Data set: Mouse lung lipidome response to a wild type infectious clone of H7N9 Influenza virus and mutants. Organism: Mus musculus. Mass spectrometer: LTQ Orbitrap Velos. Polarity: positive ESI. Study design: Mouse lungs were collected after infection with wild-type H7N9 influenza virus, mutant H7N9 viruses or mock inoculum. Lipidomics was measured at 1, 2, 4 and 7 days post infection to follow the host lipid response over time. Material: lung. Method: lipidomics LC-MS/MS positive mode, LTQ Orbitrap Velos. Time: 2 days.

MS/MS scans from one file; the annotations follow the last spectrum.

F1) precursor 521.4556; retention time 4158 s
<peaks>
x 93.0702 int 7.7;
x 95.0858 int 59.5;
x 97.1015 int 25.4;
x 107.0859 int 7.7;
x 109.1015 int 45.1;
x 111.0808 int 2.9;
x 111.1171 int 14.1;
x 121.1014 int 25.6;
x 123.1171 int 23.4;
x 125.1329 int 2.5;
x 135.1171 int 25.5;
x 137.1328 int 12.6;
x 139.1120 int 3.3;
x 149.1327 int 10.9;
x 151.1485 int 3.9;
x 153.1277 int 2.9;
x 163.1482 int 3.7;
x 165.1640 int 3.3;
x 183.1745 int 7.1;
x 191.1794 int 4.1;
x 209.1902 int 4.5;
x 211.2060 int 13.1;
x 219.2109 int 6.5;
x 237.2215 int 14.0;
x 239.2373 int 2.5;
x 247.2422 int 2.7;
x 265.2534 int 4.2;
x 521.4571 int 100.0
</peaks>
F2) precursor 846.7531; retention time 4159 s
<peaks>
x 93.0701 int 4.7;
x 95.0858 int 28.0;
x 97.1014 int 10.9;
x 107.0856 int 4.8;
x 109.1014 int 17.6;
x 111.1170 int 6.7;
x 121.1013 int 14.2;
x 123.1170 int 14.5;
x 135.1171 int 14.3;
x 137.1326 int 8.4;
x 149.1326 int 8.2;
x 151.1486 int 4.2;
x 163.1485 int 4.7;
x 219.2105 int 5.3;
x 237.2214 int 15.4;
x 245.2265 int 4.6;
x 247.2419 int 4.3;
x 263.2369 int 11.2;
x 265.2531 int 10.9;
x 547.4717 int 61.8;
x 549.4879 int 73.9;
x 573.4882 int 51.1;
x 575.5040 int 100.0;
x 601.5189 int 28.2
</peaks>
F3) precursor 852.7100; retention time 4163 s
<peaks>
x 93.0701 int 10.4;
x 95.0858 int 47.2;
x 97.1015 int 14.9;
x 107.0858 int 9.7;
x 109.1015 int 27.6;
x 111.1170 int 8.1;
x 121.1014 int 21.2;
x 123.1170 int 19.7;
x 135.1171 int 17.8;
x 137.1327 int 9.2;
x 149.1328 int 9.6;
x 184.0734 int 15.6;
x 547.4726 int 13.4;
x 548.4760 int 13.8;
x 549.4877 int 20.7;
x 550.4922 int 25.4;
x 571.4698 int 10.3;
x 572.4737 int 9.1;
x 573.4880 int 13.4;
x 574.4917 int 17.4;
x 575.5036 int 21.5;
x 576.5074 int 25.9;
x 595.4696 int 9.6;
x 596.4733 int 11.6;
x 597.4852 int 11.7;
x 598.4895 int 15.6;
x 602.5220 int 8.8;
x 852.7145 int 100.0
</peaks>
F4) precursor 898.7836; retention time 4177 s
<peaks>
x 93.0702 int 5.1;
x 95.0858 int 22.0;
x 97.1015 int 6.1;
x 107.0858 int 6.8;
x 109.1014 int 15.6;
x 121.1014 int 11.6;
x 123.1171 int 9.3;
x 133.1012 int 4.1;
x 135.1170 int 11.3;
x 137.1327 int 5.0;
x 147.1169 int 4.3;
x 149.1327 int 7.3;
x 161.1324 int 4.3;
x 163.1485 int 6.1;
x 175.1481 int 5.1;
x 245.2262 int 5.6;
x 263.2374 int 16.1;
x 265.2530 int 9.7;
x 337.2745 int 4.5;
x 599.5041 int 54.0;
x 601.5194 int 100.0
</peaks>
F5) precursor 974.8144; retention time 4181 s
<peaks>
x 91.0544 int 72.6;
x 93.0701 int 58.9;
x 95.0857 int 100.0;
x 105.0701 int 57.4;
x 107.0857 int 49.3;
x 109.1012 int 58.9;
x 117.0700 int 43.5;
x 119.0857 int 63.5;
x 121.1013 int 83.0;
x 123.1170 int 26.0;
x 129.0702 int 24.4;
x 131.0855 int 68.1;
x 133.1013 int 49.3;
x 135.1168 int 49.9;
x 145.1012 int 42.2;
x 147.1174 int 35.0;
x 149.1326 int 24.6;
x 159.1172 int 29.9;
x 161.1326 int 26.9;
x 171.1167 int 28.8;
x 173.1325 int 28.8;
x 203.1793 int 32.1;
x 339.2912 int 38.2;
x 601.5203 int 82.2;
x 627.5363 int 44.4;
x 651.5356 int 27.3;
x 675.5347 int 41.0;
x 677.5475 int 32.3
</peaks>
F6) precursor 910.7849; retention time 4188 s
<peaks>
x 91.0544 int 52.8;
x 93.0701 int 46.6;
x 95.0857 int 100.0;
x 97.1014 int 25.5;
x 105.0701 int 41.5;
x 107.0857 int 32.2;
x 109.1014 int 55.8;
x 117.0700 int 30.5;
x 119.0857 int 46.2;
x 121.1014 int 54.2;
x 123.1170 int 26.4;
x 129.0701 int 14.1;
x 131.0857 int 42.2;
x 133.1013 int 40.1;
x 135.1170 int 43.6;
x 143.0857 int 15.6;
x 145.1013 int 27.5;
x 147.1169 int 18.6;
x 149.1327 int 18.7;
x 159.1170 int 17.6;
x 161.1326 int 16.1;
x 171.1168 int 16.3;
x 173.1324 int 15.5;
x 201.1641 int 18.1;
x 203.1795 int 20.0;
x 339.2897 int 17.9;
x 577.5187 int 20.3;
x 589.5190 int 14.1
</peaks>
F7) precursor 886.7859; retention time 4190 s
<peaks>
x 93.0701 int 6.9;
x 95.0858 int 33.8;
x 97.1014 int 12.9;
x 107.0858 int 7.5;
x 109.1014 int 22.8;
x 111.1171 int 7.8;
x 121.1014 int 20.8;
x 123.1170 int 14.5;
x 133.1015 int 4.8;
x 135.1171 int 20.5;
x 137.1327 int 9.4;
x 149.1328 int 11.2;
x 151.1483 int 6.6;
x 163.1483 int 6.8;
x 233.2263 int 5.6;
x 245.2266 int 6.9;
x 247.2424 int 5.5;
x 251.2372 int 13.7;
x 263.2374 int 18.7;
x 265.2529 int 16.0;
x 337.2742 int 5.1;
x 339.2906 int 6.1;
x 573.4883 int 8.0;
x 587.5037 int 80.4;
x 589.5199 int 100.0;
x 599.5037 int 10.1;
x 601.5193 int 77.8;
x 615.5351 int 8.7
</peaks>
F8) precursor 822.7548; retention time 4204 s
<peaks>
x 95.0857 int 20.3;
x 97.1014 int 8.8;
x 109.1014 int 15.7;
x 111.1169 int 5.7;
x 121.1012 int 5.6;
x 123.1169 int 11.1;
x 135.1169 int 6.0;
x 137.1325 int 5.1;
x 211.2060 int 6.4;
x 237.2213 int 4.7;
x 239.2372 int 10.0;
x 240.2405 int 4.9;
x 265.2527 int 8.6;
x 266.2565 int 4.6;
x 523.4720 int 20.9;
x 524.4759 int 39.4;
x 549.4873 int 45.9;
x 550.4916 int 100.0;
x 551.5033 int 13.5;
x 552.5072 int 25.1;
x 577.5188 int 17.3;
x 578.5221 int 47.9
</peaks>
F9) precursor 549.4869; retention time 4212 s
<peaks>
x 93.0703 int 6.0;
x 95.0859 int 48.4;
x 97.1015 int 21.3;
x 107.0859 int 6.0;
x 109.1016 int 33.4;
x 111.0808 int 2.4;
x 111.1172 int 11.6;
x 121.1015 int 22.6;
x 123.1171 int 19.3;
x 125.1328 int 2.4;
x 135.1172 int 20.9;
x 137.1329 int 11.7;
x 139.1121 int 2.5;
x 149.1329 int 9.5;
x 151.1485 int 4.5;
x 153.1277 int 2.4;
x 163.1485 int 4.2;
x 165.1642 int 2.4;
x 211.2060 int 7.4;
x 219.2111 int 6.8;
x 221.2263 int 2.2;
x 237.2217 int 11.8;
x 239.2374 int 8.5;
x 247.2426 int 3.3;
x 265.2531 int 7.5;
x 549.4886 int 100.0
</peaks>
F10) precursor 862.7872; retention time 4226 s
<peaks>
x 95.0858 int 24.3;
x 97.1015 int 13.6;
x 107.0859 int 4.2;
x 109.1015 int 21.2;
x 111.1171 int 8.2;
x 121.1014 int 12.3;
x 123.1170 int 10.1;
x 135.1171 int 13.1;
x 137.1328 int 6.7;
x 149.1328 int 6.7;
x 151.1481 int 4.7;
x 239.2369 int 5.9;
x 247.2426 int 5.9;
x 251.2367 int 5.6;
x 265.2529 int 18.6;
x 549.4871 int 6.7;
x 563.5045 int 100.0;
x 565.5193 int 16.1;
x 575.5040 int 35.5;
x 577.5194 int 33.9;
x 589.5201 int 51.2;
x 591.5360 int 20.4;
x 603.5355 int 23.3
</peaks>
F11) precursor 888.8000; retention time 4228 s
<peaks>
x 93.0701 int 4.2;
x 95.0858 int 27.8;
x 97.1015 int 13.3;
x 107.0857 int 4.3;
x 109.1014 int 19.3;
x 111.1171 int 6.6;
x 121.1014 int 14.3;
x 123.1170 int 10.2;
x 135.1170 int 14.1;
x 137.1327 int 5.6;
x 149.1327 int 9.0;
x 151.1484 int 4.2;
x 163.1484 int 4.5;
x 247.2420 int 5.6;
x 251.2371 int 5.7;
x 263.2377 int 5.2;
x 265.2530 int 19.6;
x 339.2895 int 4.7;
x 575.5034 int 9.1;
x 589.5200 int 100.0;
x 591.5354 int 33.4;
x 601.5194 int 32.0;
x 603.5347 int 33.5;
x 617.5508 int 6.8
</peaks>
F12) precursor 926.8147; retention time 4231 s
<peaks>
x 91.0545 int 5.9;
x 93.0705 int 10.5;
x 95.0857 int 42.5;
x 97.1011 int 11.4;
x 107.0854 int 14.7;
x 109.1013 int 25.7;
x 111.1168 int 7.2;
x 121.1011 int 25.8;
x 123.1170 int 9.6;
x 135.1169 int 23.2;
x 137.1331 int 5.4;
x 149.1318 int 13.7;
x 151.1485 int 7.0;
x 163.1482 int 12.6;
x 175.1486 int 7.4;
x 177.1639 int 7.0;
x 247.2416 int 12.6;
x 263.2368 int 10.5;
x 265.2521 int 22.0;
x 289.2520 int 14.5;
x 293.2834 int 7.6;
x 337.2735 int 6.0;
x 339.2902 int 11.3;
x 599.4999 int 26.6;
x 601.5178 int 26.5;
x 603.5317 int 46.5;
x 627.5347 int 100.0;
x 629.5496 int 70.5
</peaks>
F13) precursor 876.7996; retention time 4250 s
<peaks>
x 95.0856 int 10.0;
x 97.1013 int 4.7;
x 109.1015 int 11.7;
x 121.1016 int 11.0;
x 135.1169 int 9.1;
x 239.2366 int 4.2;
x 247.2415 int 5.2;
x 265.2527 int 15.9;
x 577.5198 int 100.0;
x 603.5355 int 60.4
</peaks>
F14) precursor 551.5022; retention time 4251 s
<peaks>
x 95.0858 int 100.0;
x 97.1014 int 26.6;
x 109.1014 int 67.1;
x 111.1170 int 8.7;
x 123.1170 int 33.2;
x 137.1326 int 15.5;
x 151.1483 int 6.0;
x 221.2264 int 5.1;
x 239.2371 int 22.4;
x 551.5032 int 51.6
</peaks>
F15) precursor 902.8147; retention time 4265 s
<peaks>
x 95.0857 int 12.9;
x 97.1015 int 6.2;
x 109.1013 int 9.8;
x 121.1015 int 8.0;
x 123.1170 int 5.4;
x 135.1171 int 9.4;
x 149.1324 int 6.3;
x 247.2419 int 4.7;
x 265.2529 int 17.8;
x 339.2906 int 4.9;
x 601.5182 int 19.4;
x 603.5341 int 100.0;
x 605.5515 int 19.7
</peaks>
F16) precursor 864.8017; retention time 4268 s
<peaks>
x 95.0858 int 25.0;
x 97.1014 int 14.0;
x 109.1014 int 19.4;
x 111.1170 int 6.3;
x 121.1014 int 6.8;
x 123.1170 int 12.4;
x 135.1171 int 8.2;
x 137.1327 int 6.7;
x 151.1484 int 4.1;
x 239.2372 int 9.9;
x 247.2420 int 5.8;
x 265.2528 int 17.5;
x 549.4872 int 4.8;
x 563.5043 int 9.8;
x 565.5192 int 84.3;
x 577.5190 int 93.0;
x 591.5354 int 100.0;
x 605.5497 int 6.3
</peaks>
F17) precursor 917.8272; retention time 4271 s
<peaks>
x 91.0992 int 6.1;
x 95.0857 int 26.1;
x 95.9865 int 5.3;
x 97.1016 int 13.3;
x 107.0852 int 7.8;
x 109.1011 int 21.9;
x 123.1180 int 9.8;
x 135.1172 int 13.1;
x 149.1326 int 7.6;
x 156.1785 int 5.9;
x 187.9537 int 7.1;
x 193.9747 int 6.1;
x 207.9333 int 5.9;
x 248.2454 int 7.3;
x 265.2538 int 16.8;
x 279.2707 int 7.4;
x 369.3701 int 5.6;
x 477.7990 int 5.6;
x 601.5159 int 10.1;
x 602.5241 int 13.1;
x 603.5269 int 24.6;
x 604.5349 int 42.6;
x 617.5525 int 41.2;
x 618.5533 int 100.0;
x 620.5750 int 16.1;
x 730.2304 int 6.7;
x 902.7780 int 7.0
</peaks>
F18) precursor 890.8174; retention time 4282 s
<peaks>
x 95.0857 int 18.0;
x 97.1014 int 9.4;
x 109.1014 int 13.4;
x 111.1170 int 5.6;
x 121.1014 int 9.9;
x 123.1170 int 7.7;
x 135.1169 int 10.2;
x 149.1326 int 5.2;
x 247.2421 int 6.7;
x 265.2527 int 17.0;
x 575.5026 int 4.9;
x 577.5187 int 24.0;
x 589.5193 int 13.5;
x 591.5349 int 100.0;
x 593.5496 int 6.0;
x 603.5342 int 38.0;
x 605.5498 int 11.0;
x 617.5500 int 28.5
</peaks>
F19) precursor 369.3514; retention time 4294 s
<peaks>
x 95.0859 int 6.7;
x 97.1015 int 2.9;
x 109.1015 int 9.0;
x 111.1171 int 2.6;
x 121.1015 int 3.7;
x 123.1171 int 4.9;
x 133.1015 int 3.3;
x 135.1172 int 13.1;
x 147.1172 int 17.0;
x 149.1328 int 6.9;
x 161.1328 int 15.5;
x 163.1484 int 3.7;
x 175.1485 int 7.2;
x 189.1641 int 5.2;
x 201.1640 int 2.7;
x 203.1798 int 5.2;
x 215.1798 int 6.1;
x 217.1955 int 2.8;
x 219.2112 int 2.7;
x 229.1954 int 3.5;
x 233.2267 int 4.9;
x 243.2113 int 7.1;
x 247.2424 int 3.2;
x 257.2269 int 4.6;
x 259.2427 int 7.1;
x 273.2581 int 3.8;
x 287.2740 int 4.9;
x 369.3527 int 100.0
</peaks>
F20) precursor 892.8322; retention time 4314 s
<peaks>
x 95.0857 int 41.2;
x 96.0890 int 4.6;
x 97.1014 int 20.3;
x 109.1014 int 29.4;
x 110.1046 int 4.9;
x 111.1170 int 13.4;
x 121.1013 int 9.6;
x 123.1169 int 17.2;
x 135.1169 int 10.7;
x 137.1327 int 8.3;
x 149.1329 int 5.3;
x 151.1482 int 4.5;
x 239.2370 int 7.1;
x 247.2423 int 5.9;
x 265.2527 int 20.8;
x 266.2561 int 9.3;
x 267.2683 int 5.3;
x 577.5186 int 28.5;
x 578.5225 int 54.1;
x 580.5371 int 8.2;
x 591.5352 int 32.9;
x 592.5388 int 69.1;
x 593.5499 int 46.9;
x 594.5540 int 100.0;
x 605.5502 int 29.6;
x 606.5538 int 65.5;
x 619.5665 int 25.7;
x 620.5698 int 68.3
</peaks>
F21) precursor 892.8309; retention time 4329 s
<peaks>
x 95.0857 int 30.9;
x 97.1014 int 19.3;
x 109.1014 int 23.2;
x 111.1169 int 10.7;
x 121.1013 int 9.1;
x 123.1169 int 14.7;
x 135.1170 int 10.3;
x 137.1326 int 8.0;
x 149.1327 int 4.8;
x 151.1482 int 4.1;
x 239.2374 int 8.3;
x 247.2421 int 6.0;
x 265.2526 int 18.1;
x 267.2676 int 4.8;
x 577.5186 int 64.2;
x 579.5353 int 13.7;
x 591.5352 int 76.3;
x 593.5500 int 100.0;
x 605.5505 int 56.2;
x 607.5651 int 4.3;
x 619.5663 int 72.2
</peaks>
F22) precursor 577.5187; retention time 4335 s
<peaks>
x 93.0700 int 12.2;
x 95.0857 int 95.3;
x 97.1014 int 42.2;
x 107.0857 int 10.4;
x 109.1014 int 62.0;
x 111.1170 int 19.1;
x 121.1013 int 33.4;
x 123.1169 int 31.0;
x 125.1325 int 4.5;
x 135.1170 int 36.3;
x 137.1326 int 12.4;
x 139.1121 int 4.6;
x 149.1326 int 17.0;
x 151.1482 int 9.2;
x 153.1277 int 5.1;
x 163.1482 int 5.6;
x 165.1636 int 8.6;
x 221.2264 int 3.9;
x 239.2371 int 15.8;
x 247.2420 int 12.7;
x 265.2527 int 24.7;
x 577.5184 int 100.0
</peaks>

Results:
F1 (521.4556): Peaks explained: 135.1171 C10H15+, 123.1171 C9H15+, 121.1014 C9H13+, 109.1015 C8H13+, 97.1015 C7H13+, 95.0858 C7H11+. Composition C33H61O4+; not identified further. Likely class: Glycerolipids. Confidence 1.00.
F2 (846.7531): Lipid: TG 50:3 (C53H96O6, [M+NH4]+).
F3 (852.7100): Level 3: TG 51:7 | C54H90O6 | [M+NH4]+.
F4 (898.7836): Peaks explained: 601.5194 C39H69O4+, 599.5041 C39H67O4+. Lipid: TG 54:5 (C57H100O6, [M+NH4]+).
F5 (974.8144): triacylglycerol; TG 60:9; C63H104O6; [M+NH4]+.
F6 (910.7849): Main product ions: 121.1014 C9H13+, 119.0857 C9H11+, 109.1014 C8H13+, 95.0857 C7H11+, 93.0701 C7H9+, 91.0544 C7H7+. Likely formula C58H100O6 ([M+NH4]+, ion C58H104NO6+). Likely class: Glycerolipids. Confidence 0.99.
F7 (886.7859): triacylglycerol; TG 53:4; C56H100O6; [M+NH4]+.
F8 (822.7548): [M+NH4]+ of TG 48:1, C51H96O6 (rule-based lipid annotation).
F9 (549.4869): Likely formula C35H66O5 ([M+H-H2O]+, ion C35H65O4+). Likely class: Glycerolipids.
F10 (862.7872): Peaks explained: 589.5201 C38H69O4+, 563.5045 C36H67O4+. triacylglycerol; TG 51:2; C54H100O6; [M+NH4]+. Only the total of carbons and double bonds is known.
F11 (888.8000): triacylglycerol; TG 53:3; C56H102O6; [M+NH4]+. Sum composition; the individual chains are not resolved.
F12 (926.8147): triacylglycerol; TG 56:5; C59H104O6; [M+NH4]+.
F13 (876.7996): triacylglycerol; TG 52:2; C55H102O6; [M+NH4]+. Only the total of carbons and double bonds is known.
F14 (551.5022): Composition C35H67O4+; not identified further. Likely class: Glycerolipids.
F15 (902.8147): triacylglycerol; TG 54:3; C57H104O6; [M+NH4]+.
F16 (864.8017): [M+NH4]+ of TG 51:1, C54H102O6 (rule-based lipid annotation).
F17 (917.8272): Ion formula probably C57H109N2O6+. Another ion of the same compound would help confirm this.
F18 (890.8174): Assigned ions: 617.5500 C40H73O4+, 603.5342 C39H71O4+, 591.5349 C38H71O4+, 577.5187 C37H69O4+, 265.2527 C18H33O+, 95.0857 C7H11+. triacylglycerol; TG 53:2; C56H104O6; [M+NH4]+.
F19 (369.3514): Composition C27H45+; not identified further. Likely class: Steroids and steroid derivatives. Confidence 1.00.
F20 (892.8322): triacylglycerol; TG 53:1; C56H106O6; [M+NH4]+.
F21 (892.8309): Level 3: TG 53:1 | C56H106O6 | [M+NH4]+.
F22 (577.5187): Composition C37H69O4+; not identified further. Likely class: Glycerolipids.
